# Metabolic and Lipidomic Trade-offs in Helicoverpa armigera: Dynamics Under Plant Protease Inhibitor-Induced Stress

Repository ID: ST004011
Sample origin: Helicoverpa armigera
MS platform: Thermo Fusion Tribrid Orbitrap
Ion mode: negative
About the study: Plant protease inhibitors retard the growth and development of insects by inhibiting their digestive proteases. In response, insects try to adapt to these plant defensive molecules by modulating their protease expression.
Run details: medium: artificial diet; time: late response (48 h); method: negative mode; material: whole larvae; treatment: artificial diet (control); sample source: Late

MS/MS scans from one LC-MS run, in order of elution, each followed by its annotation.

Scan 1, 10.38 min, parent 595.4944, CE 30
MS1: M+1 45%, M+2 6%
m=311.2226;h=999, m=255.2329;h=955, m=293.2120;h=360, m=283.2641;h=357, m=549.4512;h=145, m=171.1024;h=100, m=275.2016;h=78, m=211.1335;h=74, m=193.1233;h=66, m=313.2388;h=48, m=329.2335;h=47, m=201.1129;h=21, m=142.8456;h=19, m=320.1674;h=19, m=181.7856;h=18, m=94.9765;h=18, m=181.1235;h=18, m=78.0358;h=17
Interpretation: The ion is C36H67O6-. Likely class: Fatty Acyls. (p = 0.99).
Peaks: m/z 549.4512 C34H61O5-; m/z 329.2335 C18H33O5-; m/z 313.2388 C18H33O4-; m/z 311.2226 C18H31O4-; m/z 293.2120 C18H29O3-; m/z 283.2641 C18H35O2-; m/z 275.2016 C18H27O2-; m/z 255.2329 C16H31O2-; m/z 211.1335 C12H19O3-; m/z 193.1233 C12H17O2-; m/z 171.1024 C9H15O3-

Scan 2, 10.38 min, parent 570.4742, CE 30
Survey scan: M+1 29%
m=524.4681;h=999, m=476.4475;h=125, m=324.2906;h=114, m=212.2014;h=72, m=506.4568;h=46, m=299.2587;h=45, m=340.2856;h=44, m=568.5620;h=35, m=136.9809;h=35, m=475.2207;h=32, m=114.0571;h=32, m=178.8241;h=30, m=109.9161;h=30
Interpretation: The ion is C33H64NO6-. Likely class: Sphingolipids. (p = 0.98).
Peaks: m/z 524.4681 C32H62NO4-; m/z 506.4568 C32H60NO3-; m/z 476.4475 C31H58NO2-; m/z 340.2856 C20H38NO3-; m/z 324.2906 C20H38NO2-; m/z 299.2587 C18H35O3-; m/z 212.2014 C13H26NO-

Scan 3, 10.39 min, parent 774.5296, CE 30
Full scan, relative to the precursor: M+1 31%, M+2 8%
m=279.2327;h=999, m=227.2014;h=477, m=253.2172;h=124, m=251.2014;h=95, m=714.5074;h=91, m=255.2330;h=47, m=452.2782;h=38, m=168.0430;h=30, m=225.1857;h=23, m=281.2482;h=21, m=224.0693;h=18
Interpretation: PC 14:0_18:2, C40H76NO8P, [M+HCOO]-; phosphatidylcholine by its class-specific fragments.
Peaks: m/z 714.5074 C39H73NO8P-; m/z 279.2327 C18H31O2-; m/z 255.2330 C16H31O2-; m/z 253.2172 C16H29O2-; m/z 251.2014 C16H27O2-; m/z 227.2014 C14H27O2-

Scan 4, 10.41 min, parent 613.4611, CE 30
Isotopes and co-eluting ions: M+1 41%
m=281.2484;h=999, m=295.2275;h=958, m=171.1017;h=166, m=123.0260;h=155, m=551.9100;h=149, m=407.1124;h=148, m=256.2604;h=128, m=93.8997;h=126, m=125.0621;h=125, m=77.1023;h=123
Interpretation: C36H66ClO5-; most likely C36H66O5 as [M+Cl]-. No structure assigned. Likely class: Fatty Acyls. This ion alone may not settle the call. (p = 0.92).
Peaks: m/z 295.2275 C18H31O3-; m/z 281.2484 C18H33O2-; m/z 171.1017 C9H15O3-

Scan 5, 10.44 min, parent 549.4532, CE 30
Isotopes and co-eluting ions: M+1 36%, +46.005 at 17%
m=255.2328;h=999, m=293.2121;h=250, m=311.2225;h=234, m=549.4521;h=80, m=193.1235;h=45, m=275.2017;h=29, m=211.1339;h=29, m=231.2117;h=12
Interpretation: The ion is C34H61O5-. Likely class: Fatty Acyls. (p = 1.00).
Peaks: m/z 549.4521 C34H61O5- precursor; m/z 311.2225 C18H31O4-; m/z 293.2121 C18H29O3-; m/z 255.2328 C16H31O2-; m/z 193.1235 C12H17O2-
